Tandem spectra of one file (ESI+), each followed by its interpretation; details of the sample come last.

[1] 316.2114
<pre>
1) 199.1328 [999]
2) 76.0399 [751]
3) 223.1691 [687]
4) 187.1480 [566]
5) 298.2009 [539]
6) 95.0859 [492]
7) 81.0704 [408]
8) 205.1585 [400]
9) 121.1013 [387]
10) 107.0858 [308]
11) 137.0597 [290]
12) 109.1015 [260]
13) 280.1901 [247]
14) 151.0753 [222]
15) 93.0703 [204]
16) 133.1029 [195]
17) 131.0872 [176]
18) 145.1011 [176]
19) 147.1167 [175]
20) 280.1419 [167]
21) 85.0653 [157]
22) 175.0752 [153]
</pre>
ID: Likely formula C16H29NO5 ([M+H]+, ion C16H30NO5+). Confidence 0.91. Retention 141 s.
Fragment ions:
- 76.0399 C2H6NO2+
- 81.0704 C6H9+
- 85.0653 C5H9O+
- 93.0703 C7H9+
- 95.0859 C7H11+
- 107.0858 C8H11+
- 109.1015 C8H13+
- 137.0597 C8H9O2+
- 145.1011 C11H13+
- 147.1167 C11H15+
- 151.0753 C9H11O2+
- 187.1480 C14H19+
- 199.1328 C11H19O3+
- 205.1585 C14H21O+
- 223.1691 C14H23O2+
- 280.1901 C16H26NO3+
- 298.2009 C16H28NO4+

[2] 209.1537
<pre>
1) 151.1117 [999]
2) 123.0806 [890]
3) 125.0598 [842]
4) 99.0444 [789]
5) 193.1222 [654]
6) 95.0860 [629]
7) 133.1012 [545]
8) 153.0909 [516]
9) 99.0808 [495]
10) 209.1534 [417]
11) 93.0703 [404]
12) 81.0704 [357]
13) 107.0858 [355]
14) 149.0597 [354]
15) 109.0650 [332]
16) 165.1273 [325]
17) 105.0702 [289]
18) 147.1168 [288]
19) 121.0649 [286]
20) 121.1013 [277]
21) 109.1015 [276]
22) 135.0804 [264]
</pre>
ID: Ion formula C13H21O2+; adduct and structure open. Confidence 1.00. Retention 147 s.
Fragment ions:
- 81.0704 C6H9+
- 93.0703 C7H9+
- 95.0860 C7H11+
- 99.0444 C5H7O2+
- 99.0808 C6H11O+
- 105.0702 C8H9+
- 107.0858 C8H11+
- 109.0650 C7H9O+
- 109.1015 C8H13+
- 121.0649 C8H9O+
- 125.0598 C7H9O2+
- 133.1012 C10H13+
- 147.1168 C11H15+
- 151.1117 C10H15O+
- 153.0909 C9H13O2+
- 165.1273 C11H17O+
- 193.1222 C12H17O2+
- 209.1534 C13H21O2+ (precursor)

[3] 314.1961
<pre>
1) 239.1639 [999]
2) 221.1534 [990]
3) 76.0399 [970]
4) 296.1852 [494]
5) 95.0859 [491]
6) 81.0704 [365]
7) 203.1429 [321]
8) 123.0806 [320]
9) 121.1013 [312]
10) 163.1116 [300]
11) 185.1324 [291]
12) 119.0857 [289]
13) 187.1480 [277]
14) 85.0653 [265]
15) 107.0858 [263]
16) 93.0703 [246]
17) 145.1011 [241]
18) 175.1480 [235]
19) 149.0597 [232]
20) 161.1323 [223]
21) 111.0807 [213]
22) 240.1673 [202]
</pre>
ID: Ion formula C16H28NO5+; adduct and structure open. Confidence 0.97. Retention 148 s.
Fragment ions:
- 76.0399 C2H6NO2+
- 81.0704 C6H9+
- 85.0653 C5H9O+
- 93.0703 C7H9+
- 95.0859 C7H11+
- 107.0858 C8H11+
- 111.0807 C7H11O+
- 119.0857 C9H11+
- 145.1011 C11H13+
- 149.0597 C9H9O2+
- 161.1323 C12H17+
- 163.1116 C11H15O+
- 175.1480 C13H19+
- 185.1324 C14H17+
- 187.1480 C14H19+
- 203.1429 C14H19O+
- 221.1534 C14H21O2+
- 239.1639 C14H23O3+
- 296.1852 C16H26NO4+

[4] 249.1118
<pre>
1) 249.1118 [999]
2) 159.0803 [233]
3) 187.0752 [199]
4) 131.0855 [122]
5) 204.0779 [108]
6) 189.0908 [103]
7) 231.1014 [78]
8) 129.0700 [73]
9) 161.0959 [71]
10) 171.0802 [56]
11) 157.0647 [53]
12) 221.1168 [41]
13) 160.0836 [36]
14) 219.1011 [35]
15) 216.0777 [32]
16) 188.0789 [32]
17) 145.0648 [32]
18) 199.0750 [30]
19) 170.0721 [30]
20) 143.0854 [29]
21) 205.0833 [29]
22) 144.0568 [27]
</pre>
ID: Ion formula C14H17O4+; adduct and structure open. Confidence 1.00. Retention 139 s.
Fragment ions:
- 129.0700 C10H9+
- 131.0855 C10H11+
- 143.0854 C11H11+
- 144.0568 C10H8O+•
- 145.0648 C10H9O+
- 157.0647 C11H9O+
- 159.0803 C11H11O+
- 161.0959 C11H13O+
- 170.0721 C12H10O+•
- 171.0802 C12H11O+
- 187.0752 C12H11O2+
- 189.0908 C12H13O2+
- 199.0750 C13H11O2+
- 204.0779 C12H12O3+•
- 216.0777 C13H12O3+•
- 219.1011 C13H15O3+
- 221.1168 C13H17O3+
- 231.1014 C14H15O3+
- 249.1118 C14H17O4+ (precursor)

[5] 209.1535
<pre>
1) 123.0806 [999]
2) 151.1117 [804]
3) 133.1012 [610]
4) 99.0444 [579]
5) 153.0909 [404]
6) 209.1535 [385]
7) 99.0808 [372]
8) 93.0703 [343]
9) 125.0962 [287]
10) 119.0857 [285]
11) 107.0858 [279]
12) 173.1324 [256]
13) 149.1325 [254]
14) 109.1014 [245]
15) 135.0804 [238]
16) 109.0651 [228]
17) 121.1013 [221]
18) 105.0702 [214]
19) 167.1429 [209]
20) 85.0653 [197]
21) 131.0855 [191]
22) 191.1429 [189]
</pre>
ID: Ion formula C13H21O2+; adduct and structure open. Confidence 1.00. Retention 142 s.
Fragment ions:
- 85.0653 C5H9O+
- 93.0703 C7H9+
- 99.0444 C5H7O2+
- 99.0808 C6H11O+
- 105.0702 C8H9+
- 107.0858 C8H11+
- 109.0651 C7H9O+
- 109.1014 C8H13+
- 119.0857 C9H11+
- 131.0855 C10H11+
- 133.1012 C10H13+
- 149.1325 C11H17+
- 151.1117 C10H15O+
- 153.0909 C9H13O2+
- 167.1429 C11H19O+
- 173.1324 C13H17+
- 191.1429 C13H19O+
- 209.1535 C13H21O2+ (precursor)

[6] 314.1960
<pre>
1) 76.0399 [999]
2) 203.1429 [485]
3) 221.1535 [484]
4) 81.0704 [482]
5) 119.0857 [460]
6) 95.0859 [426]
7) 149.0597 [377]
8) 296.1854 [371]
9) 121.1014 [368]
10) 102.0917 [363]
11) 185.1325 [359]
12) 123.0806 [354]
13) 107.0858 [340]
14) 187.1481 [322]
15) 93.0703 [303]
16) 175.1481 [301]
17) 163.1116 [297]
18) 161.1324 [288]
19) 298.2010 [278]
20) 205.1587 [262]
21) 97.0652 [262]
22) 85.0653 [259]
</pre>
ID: Ion formula C16H28NO5+; adduct and structure open. Confidence 0.97. Retention 135 s.
Fragment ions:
- 76.0399 C2H6NO2+
- 81.0704 C6H9+
- 85.0653 C5H9O+
- 93.0703 C7H9+
- 95.0859 C7H11+
- 97.0652 C6H9O+
- 102.0917 C5H12NO+
- 107.0858 C8H11+
- 119.0857 C9H11+
- 149.0597 C9H9O2+
- 161.1324 C12H17+
- 163.1116 C11H15O+
- 175.1481 C13H19+
- 185.1325 C14H17+
- 187.1481 C14H19+
- 203.1429 C14H19O+
- 205.1587 C14H21O+
- 221.1535 C14H21O2+
- 296.1854 C16H26NO4+

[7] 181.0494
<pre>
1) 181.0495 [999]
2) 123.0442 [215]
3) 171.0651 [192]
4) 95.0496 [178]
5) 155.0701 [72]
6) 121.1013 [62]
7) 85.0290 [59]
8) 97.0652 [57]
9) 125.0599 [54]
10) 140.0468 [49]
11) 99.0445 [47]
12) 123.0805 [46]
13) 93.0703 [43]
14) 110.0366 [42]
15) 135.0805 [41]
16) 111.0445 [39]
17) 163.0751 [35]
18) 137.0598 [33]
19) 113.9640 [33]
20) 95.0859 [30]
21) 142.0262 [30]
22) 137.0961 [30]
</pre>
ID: Ion formula C9H9O4+; adduct and structure open. Possibly formed in the source. Confidence 1.00. Retention 144 s.
Fragment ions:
- 85.0290 C4H5O2+
- 93.0703 C7H9+
- 95.0496 C6H7O+
- 97.0652 C6H9O+
- 99.0445 C5H7O2+
- 110.0366 C6H6O2+•
- 111.0445 C6H7O2+
- 123.0442 C7H7O2+
- 125.0599 C7H9O2+
- 137.0598 C8H9O2+
- 140.0468 C7H8O3+•
- 142.0262 C6H6O4+•
- 181.0495 C9H9O4+ (precursor)

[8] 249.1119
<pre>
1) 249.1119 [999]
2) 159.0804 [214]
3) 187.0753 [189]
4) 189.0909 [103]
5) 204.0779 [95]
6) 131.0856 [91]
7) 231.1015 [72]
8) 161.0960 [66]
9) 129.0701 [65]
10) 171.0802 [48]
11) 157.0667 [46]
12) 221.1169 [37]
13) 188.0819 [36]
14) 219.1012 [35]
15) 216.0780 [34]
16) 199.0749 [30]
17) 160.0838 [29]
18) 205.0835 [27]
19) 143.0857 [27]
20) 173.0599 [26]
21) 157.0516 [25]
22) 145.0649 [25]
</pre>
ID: Ion formula C14H17O4+; adduct and structure open. Confidence 1.00. Retention 144 s.
Fragment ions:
- 129.0701 C10H9+
- 131.0856 C10H11+
- 143.0857 C11H11+
- 145.0649 C10H9O+
- 159.0804 C11H11O+
- 161.0960 C11H13O+
- 171.0802 C12H11O+
- 173.0599 C11H9O2+
- 187.0753 C12H11O2+
- 189.0909 C12H13O2+
- 199.0749 C13H11O2+
- 204.0779 C12H12O3+•
- 216.0780 C13H12O3+•
- 219.1012 C13H15O3+
- 221.1169 C13H17O3+
- 231.1015 C14H15O3+
- 249.1119 C14H17O4+ (precursor)

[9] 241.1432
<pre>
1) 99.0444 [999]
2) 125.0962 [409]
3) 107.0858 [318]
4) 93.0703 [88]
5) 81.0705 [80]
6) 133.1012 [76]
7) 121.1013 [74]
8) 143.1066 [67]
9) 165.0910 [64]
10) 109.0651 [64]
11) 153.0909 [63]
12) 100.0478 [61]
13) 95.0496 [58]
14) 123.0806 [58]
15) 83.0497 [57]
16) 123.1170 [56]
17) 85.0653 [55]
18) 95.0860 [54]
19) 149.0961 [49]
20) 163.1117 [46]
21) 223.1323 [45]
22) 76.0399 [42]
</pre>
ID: Likely formula C13H20O4 ([M+H]+, ion C13H21O4+). Confidence 0.83. Retention 144 s.
Fragment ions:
- 81.0705 C6H9+
- 83.0497 C5H7O+
- 85.0653 C5H9O+
- 93.0703 C7H9+
- 95.0496 C6H7O+
- 95.0860 C7H11+
- 99.0444 C5H7O2+
- 107.0858 C8H11+
- 109.0651 C7H9O+
- 123.1170 C9H15+
- 133.1012 C10H13+
- 143.1066 C8H15O2+
- 149.0961 C10H13O+
- 153.0909 C9H13O2+
- 163.1117 C11H15O+
- 165.0910 C10H13O2+
- 223.1323 C13H19O3+
Possible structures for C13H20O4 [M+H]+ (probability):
- 6,6-dimethylundecane-2,5,7,10-tetrone, CC(=O)CCC(=O)C(C)(C)C(=O)CCC(C)=O (in silico): 0.13
- tridecane-2,5,9,12-tetrone, CC(=O)CCC(=O)CCCC(=O)CCC(C)=O: 0.08
- CC12CCC3(OO1)C(C)(C)CCC(=O)C3(C)O2: 0.03
- other: 0.76

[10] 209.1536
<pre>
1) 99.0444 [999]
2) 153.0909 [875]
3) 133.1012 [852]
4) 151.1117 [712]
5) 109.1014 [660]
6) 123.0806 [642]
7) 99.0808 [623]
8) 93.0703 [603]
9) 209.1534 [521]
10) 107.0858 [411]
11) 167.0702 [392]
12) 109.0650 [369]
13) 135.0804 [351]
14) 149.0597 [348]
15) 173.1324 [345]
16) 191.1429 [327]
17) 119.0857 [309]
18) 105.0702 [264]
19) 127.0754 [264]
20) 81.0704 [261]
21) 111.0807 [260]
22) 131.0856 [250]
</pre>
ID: Formula only (level 4): ion C13H21O2+; adduct uncertain. Retention 135 s.
Fragment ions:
- 81.0704 C6H9+
- 93.0703 C7H9+
- 99.0444 C5H7O2+
- 99.0808 C6H11O+
- 105.0702 C8H9+
- 107.0858 C8H11+
- 109.0650 C7H9O+
- 109.1014 C8H13+
- 111.0807 C7H11O+
- 119.0857 C9H11+
- 127.0754 C7H11O2+
- 131.0856 C10H11+
- 133.1012 C10H13+
- 151.1117 C10H15O+
- 153.0909 C9H13O2+
- 173.1324 C13H17+
- 191.1429 C13H19O+
- 209.1534 C13H21O2+ (precursor)

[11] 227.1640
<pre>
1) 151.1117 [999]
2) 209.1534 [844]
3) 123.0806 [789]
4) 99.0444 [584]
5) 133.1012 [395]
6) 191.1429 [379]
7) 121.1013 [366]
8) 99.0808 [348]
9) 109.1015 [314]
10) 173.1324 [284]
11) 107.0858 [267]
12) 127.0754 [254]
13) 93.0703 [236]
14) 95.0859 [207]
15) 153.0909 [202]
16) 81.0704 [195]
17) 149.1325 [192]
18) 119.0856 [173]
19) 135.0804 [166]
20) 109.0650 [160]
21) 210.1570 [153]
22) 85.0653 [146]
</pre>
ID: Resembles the [M+H]+ spectrum of 7-methylidene-10-oxo-4-propan-2-ylundec-5-enoic acid (C=C(C=CC(CCC(=O)O)C(C)C)CCC(C)=O, m/z 253.1798); the precursor differs by -C2H2. Ion C13H23O3+, neutral C13H22O3. Treat the relationship as a lead only. Retention 148 s.
Fragment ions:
- 81.0704 C6H9+
- 85.0653 C5H9O+
- 93.0703 C7H9+
- 95.0859 C7H11+
- 99.0444 C5H7O2+
- 107.0858 C8H11+
- 109.0650 C7H9O+
- 109.1015 C8H13+
- 119.0856 C9H11+
- 127.0754 C7H11O2+
- 133.1012 C10H13+
- 149.1325 C11H17+
- 151.1117 C10H15O+
- 153.0909 C9H13O2+
- 173.1324 C13H17+
- 191.1429 C13H19O+
- 209.1534 C13H21O2+

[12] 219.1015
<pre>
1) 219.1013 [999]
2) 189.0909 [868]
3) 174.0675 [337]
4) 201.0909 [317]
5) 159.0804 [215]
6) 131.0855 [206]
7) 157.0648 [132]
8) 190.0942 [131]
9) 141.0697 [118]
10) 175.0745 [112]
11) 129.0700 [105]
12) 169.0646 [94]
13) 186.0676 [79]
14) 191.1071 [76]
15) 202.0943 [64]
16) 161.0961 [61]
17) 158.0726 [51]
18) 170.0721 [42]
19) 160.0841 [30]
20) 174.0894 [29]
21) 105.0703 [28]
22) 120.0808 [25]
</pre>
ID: Ion formula C13H15O3+; adduct and structure open. Confidence 1.00. Retention 149 s.
Fragment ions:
- 129.0700 C10H9+
- 131.0855 C10H11+
- 141.0697 C11H9+
- 157.0648 C11H9O+
- 159.0804 C11H11O+
- 161.0961 C11H13O+
- 169.0646 C12H9O+
- 174.0675 C11H10O2+•
- 189.0909 C12H13O2+
- 191.1071 C12H15O2+
- 201.0909 C13H13O2+
- 219.1013 C13H15O3+ (precursor)

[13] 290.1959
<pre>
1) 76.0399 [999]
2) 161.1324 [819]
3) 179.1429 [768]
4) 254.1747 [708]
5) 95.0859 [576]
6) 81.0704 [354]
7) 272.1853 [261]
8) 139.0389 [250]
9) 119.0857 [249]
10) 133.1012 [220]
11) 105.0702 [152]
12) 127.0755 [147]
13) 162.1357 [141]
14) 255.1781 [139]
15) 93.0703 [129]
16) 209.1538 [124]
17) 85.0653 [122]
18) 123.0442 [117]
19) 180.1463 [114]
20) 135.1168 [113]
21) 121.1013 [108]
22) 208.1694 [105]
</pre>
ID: Likely formula C14H27NO5 ([M+H]+, ion C14H28NO5+). Class: Carboxylic acids and derivatives. Confidence 0.99. Retention 139 s.
Fragment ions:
- 76.0399 C2H6NO2+
- 81.0704 C6H9+
- 85.0653 C5H9O+
- 93.0703 C7H9+
- 95.0859 C7H11+
- 105.0702 C8H9+
- 119.0857 C9H11+
- 123.0442 C7H7O2+
- 127.0755 C7H11O2+
- 133.1012 C10H13+
- 135.1168 C10H15+
- 139.0389 C7H7O3+
- 161.1324 C12H17+
- 179.1429 C12H19O+
- 208.1694 C13H22NO+
- 209.1538 C13H21O2+
- 254.1747 C14H24NO3+
- 272.1853 C14H26NO4+

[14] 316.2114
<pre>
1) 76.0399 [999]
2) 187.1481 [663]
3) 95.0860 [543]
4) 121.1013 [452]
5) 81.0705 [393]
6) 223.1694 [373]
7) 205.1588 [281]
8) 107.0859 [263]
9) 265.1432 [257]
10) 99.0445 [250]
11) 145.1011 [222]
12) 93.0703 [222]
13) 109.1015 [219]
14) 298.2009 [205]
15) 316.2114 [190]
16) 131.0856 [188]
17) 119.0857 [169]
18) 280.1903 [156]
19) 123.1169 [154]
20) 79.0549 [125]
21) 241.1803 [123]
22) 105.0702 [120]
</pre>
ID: Likely formula C16H29NO5 ([M+H]+, ion C16H30NO5+). Class: Carboxylic acids and derivatives. Confidence 0.92. Retention 147 s.
Fragment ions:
- 76.0399 C2H6NO2+
- 79.0549 C6H7+
- 81.0705 C6H9+
- 93.0703 C7H9+
- 95.0860 C7H11+
- 99.0445 C5H7O2+
- 105.0702 C8H9+
- 107.0859 C8H11+
- 109.1015 C8H13+
- 119.0857 C9H11+
- 123.1169 C9H15+
- 131.0856 C10H11+
- 145.1011 C11H13+
- 187.1481 C14H19+
- 205.1588 C14H21O+
- 223.1694 C14H23O2+
- 241.1803 C14H25O3+
- 280.1903 C16H26NO3+
- 298.2009 C16H28NO4+
- 316.2114 C16H30NO5+ (precursor)

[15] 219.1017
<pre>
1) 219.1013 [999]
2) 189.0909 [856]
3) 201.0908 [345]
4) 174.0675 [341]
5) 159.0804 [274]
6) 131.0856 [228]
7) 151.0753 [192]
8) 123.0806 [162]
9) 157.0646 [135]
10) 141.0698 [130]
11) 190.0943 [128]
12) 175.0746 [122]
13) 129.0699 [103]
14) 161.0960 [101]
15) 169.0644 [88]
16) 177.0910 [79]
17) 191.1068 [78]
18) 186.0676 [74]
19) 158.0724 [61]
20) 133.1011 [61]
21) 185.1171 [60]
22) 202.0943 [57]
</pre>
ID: Ion formula C13H15O3+; adduct and structure open. Confidence 1.00. Retention 138 s.
Fragment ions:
- 129.0699 C10H9+
- 131.0856 C10H11+
- 133.1011 C10H13+
- 141.0698 C11H9+
- 151.0753 C9H11O2+
- 157.0646 C11H9O+
- 159.0804 C11H11O+
- 161.0960 C11H13O+
- 169.0644 C12H9O+
- 174.0675 C11H10O2+•
- 175.0746 C11H11O2+
- 177.0910 C11H13O2+
- 189.0909 C12H13O2+
- 191.1068 C12H15O2+
- 201.0908 C13H13O2+
- 219.1013 C13H15O3+ (precursor)

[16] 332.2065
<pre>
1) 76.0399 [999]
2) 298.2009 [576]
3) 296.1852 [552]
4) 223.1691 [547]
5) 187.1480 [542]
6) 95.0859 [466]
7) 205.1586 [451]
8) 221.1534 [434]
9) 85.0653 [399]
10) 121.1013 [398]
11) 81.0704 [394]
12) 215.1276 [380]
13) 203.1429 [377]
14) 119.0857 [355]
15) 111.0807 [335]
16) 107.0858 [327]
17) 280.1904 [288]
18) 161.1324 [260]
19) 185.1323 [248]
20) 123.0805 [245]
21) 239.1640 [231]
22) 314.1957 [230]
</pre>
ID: Likely formula C16H29NO6 ([M+H]+, ion C16H30NO6+). Confidence 0.92. Retention 139 s.
Fragment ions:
- 76.0399 C2H6NO2+
- 81.0704 C6H9+
- 85.0653 C5H9O+
- 95.0859 C7H11+
- 107.0858 C8H11+
- 111.0807 C7H11O+
- 119.0857 C9H11+
- 161.1324 C12H17+
- 185.1323 C14H17+
- 187.1480 C14H19+
- 203.1429 C14H19O+
- 205.1586 C14H21O+
- 215.1276 C11H19O4+
- 221.1534 C14H21O2+
- 223.1691 C14H23O2+
- 239.1640 C14H23O3+
- 296.1852 C16H26NO4+
- 314.1957 C16H28NO5+

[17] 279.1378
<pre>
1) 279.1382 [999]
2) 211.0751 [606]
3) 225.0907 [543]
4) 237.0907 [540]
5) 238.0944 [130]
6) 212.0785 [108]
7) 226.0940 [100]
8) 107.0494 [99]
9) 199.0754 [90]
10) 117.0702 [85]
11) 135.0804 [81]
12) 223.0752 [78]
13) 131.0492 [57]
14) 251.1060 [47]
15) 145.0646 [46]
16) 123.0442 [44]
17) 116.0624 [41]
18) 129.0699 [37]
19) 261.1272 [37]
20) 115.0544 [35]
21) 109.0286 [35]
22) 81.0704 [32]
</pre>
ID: Ion formula C19H19O2+; adduct and structure open. Confidence 0.99. Retention 143 s.
Fragment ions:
- 81.0704 C6H9+
- 107.0494 C7H7O+
- 109.0286 C6H5O2+
- 115.0544 C9H7+
- 117.0702 C9H9+
- 123.0442 C7H7O2+
- 129.0699 C10H9+
- 131.0492 C9H7O+
- 145.0646 C10H9O+
- 199.0754 C13H11O2+
- 211.0751 C14H11O2+
- 223.0752 C15H11O2+
- 225.0907 C15H13O2+
- 237.0907 C16H13O2+
- 251.1060 C17H15O2+
- 261.1272 C19H17O+
- 279.1382 C19H19O2+ (precursor)

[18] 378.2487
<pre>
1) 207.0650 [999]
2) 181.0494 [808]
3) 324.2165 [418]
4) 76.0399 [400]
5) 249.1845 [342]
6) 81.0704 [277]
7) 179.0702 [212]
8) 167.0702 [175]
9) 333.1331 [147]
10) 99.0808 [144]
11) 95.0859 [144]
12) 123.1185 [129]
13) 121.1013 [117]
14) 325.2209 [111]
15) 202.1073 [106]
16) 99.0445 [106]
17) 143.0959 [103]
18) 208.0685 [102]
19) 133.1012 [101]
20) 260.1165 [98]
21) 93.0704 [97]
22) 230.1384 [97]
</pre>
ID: Likely formula C18H35NO7 ([M+H]+, ion C18H36NO7+). Confidence 0.99. Retention 153 s.
Fragment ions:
- 76.0399 C2H6NO2+
- 81.0704 C6H9+
- 93.0704 C7H9+
- 95.0859 C7H11+
- 99.0445 C5H7O2+
- 99.0808 C6H11O+
- 133.1012 C10H13+
- 167.0702 C9H11O3+
- 179.0702 C10H11O3+
- 181.0494 C9H9O4+
- 202.1073 C9H16NO4+
- 207.0650 C11H11O4+
- 230.1384 C11H20NO4+
- 249.1845 C16H25O2+
- 324.2165 C18H30NO4+

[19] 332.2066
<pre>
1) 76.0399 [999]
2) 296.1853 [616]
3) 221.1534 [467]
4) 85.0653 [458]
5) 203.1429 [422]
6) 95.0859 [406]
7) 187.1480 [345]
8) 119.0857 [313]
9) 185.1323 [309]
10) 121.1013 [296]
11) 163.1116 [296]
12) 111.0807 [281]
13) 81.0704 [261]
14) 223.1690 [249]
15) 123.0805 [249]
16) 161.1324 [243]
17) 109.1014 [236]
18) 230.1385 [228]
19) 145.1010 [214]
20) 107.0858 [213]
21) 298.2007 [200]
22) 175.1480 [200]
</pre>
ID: Ion formula C16H30NO6+; adduct and structure open. Confidence 0.93. Retention 147 s.
Fragment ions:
- 76.0399 C2H6NO2+
- 81.0704 C6H9+
- 85.0653 C5H9O+
- 95.0859 C7H11+
- 107.0858 C8H11+
- 109.1014 C8H13+
- 111.0807 C7H11O+
- 119.0857 C9H11+
- 145.1010 C11H13+
- 161.1324 C12H17+
- 163.1116 C11H15O+
- 175.1480 C13H19+
- 185.1323 C14H17+
- 187.1480 C14H19+
- 203.1429 C14H19O+
- 221.1534 C14H21O2+
- 223.1690 C14H23O2+
- 230.1385 C11H20NO4+
- 296.1853 C16H26NO4+

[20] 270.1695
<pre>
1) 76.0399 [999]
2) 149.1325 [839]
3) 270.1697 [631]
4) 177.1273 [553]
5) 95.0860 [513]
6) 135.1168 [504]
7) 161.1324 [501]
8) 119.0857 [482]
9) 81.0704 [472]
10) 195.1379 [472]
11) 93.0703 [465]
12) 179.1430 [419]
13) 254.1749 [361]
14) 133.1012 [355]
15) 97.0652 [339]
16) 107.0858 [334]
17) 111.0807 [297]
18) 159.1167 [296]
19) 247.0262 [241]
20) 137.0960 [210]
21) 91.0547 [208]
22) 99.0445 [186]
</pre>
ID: Ion formula C14H24NO4+; adduct and structure open. Confidence 0.97. Retention 142 s.
Fragment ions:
- 76.0399 C2H6NO2+
- 81.0704 C6H9+
- 91.0547 C7H7+
- 93.0703 C7H9+
- 95.0860 C7H11+
- 97.0652 C6H9O+
- 99.0445 C5H7O2+
- 107.0858 C8H11+
- 111.0807 C7H11O+
- 119.0857 C9H11+
- 133.1012 C10H13+
- 135.1168 C10H15+
- 137.0960 C9H13O+
- 149.1325 C11H17+
- 159.1167 C12H15+
- 161.1324 C12H17+
- 177.1273 C12H17O+
- 179.1430 C12H19O+
- 195.1379 C12H19O2+
- 270.1697 C14H24NO4+ (precursor)

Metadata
Listed for the study as a whole: Homo sapiens, environmental samples
Acquired on: Orbitrap (Q-Exactive)
Study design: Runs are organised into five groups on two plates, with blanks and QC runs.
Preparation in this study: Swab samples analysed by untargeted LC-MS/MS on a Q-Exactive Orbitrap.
Sample: material: swab
Repository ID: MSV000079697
